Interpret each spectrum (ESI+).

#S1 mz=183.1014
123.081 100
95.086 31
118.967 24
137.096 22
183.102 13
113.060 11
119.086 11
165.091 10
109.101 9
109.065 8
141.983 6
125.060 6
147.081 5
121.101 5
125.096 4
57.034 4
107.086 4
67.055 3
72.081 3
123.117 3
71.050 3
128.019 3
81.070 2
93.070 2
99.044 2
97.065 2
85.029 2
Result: C10H15O3+; most likely C10H14O3 as [M+H]+. No structure assigned.
Peak assignments: 183.102: C10H15O3+ (precursor) | 165.091: C10H13O2+ | 147.081: C10H11O+ | 137.096: C9H13O+ | 125.060: C7H9O2+ | 123.081: C8H11O+ | 121.101: C9H13+ | 119.086: C9H11+ | 113.060: C6H9O2+ | 109.101: C8H13+ | 109.065: C7H9O+ | 95.086: C7H11+

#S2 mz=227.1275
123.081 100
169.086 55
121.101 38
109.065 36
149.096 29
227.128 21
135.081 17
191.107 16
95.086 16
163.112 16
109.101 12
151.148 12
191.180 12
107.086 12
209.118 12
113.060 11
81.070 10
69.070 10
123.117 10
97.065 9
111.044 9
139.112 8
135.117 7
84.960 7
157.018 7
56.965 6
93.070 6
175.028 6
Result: Composition C12H19O4+; not identified further.
Peak assignments: 227.128: C12H19O4+ (precursor) | 209.118: C12H17O3+ | 191.107: C12H15O2+ | 169.086: C9H13O3+ | 163.112: C11H15O+ | 149.096: C10H13O+ | 139.112: C9H15O+ | 135.117: C10H15+ | 135.081: C9H11O+ | 123.117: C9H15+ | 123.081: C8H11O+ | 121.101: C9H13+ | 113.060: C6H9O2+ | 111.044: C6H7O2+ | 109.101: C8H13+ | 109.065: C7H9O+ | 107.086: C8H11+ | 97.065: C6H9O+ | 95.086: C7H11+ | 93.070: C7H9+ | 81.070: C6H9+ | 69.070: C5H9+

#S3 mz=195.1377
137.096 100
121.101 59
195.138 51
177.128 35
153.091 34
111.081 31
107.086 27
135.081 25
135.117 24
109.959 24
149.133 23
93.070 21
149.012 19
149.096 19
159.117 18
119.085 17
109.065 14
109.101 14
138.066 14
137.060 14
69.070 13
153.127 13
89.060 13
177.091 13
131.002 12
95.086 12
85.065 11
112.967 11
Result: Composition C12H19O2+; not identified further.
Peak assignments: 195.138: C12H19O2+ (precursor) | 177.128: C12H17O+ | 159.117: C12H15+ | 153.127: C10H17O+ | 153.091: C9H13O2+ | 149.133: C11H17+ | 149.096: C10H13O+ | 137.096: C9H13O+ | 137.060: C8H9O2+ | 135.117: C10H15+ | 135.081: C9H11O+ | 121.101: C9H13+ | 119.085: C9H11+ | 111.081: C7H11O+ | 109.101: C8H13+ | 109.065: C7H9O+ | 107.086: C8H11+ | 95.086: C7H11+ | 93.070: C7H9+ | 85.065: C5H9O+ | 69.070: C5H9+

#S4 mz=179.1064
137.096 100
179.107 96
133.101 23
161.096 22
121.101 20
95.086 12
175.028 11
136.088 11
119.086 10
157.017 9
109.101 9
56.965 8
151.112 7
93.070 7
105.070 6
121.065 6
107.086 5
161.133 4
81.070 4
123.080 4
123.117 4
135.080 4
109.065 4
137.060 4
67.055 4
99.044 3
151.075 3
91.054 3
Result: Composition C11H15O2+; not identified further. Class: Organooxygen compounds.
Peak assignments: 179.107: C11H15O2+ (precursor) | 161.096: C11H13O+ | 151.112: C10H15O+ | 137.096: C9H13O+ | 136.088: C9H12O+• | 133.101: C10H13+ | 123.080: C8H11O+ | 121.101: C9H13+ | 121.065: C8H9O+ | 119.086: C9H11+ | 109.101: C8H13+ | 107.086: C8H11+ | 105.070: C8H9+ | 95.086: C7H11+ | 93.070: C7H9+ | 81.070: C6H9+

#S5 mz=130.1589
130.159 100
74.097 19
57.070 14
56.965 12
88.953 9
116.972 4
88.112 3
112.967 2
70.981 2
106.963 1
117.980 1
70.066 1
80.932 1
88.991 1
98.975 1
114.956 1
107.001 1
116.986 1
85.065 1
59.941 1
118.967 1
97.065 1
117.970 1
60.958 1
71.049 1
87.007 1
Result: Composition C8H20N+; not identified further. Class: Organonitrogen compounds.
Peak assignments: 130.159: C8H20N+ (precursor) | 88.112: C5H14N+ | 74.097: C4H12N+ | 57.070: C4H9+

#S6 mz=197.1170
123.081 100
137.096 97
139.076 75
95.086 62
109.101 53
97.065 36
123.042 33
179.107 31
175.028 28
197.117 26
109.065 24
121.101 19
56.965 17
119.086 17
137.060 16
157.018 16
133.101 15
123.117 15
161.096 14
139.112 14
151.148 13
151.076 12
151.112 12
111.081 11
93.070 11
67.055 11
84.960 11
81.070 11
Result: Composition C11H17O3+; not identified further.
Peak assignments: 197.117: C11H17O3+ (precursor) | 179.107: C11H15O2+ | 161.096: C11H13O+ | 151.112: C10H15O+ | 151.076: C9H11O2+ | 139.112: C9H15O+ | 139.076: C8H11O2+ | 137.096: C9H13O+ | 137.060: C8H9O2+ | 133.101: C10H13+ | 123.117: C9H15+ | 123.081: C8H11O+ | 121.101: C9H13+ | 119.086: C9H11+ | 111.081: C7H11O+ | 109.101: C8H13+ | 109.065: C7H9O+ | 97.065: C6H9O+ | 95.086: C7H11+ | 93.070: C7H9+ | 81.070: C6H9+ | 67.055: C5H7+

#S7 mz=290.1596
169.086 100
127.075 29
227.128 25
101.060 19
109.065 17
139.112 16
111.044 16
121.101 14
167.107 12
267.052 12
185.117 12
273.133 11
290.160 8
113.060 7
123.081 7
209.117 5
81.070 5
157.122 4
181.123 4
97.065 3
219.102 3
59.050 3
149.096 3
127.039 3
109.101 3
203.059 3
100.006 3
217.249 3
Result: Composition C13H24NO6+; not identified further.
Peak assignments: 290.160: C13H24NO6+ (precursor) | 273.133: C13H21O6+ | 227.128: C12H19O4+ | 209.117: C12H17O3+ | 185.117: C10H17O3+ | 169.086: C9H13O3+ | 167.107: C10H15O2+ | 157.122: C9H17O2+ | 139.112: C9H15O+ | 127.075: C7H11O2+ | 123.081: C8H11O+ | 121.101: C9H13+ | 113.060: C6H9O2+ | 111.044: C6H7O2+ | 109.065: C7H9O+ | 101.060: C5H9O2+ | 81.070: C6H9+

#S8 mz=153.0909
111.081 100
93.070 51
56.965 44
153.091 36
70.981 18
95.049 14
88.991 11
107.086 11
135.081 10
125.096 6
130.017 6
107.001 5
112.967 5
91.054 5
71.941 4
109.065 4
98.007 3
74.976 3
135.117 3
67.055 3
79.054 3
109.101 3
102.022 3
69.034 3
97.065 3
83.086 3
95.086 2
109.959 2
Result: Composition C9H13O2+; not identified further.
Peak assignments: 153.091: C9H13O2+ (precursor) | 135.081: C9H11O+ | 125.096: C8H13O+ | 111.081: C7H11O+ | 107.086: C8H11+ | 95.049: C6H7O+ | 93.070: C7H9+ | 91.054: C7H7+

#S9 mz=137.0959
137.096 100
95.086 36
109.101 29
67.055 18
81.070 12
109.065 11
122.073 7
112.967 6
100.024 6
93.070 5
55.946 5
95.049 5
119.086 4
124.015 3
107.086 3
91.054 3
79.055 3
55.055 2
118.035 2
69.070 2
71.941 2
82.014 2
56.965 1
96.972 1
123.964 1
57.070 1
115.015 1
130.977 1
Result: Composition C9H13O+; not identified further.
Peak assignments: 137.096: C9H13O+ (precursor) | 122.073: C8H10O+• | 119.086: C9H11+ | 109.101: C8H13+ | 109.065: C7H9O+ | 107.086: C8H11+ | 95.086: C7H11+ | 95.049: C6H7O+ | 93.070: C7H9+ | 91.054: C7H7+ | 81.070: C6H9+ | 79.055: C6H7+ | 69.070: C5H9+ | 67.055: C5H7+ | 55.055: C4H7+

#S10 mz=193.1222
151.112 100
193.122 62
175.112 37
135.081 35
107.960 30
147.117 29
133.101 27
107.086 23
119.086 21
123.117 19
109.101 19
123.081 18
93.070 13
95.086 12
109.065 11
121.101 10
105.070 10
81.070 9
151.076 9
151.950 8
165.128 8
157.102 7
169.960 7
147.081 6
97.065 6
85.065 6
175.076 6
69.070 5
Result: Composition C12H17O2+; not identified further.
Peak assignments: 193.122: C12H17O2+ (precursor) | 175.112: C12H15O+ | 165.128: C11H17O+ | 157.102: C12H13+ | 151.112: C10H15O+ | 151.076: C9H11O2+ | 147.117: C11H15+ | 147.081: C10H11O+ | 135.081: C9H11O+ | 133.101: C10H13+ | 123.117: C9H15+ | 123.081: C8H11O+ | 121.101: C9H13+ | 119.086: C9H11+ | 109.101: C8H13+ | 109.065: C7H9O+ | 107.086: C8H11+ | 105.070: C8H9+ | 97.065: C6H9O+ | 95.086: C7H11+ | 93.070: C7H9+ | 85.065: C5H9O+ | 81.070: C6H9+ | 69.070: C5H9+

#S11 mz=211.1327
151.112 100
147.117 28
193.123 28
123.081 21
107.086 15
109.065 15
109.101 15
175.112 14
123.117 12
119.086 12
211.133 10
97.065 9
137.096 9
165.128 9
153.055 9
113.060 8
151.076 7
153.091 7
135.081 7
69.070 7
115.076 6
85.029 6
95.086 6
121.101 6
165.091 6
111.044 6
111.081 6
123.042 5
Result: C12H19O3+; most likely C12H18O3 as [M+H]+. No structure assigned.
Peak assignments: 211.133: C12H19O3+ (precursor) | 193.123: C12H17O2+ | 175.112: C12H15O+ | 165.128: C11H17O+ | 165.091: C10H13O2+ | 153.091: C9H13O2+ | 153.055: C8H9O3+ | 151.112: C10H15O+ | 151.076: C9H11O2+ | 147.117: C11H15+ | 137.096: C9H13O+ | 135.081: C9H11O+ | 123.117: C9H15+ | 123.081: C8H11O+ | 121.101: C9H13+ | 119.086: C9H11+ | 115.076: C6H11O2+ | 113.060: C6H9O2+ | 111.081: C7H11O+ | 111.044: C6H7O2+ | 109.101: C8H13+ | 109.065: C7H9O+ | 107.086: C8H11+ | 97.065: C6H9O+ | 95.086: C7H11+ | 85.029: C4H5O2+ | 69.070: C5H9+

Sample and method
Acquired on: Q Exactive
Preparation in this study: Chemical standards in a well plate, analysed on a Q Exactive in positive mode.
Method: Q Exactive, positive mode
Run type: standard
Study: MSMS-Chooser - GNPS00001
Keywords: GNPS, Chemical standards
Repository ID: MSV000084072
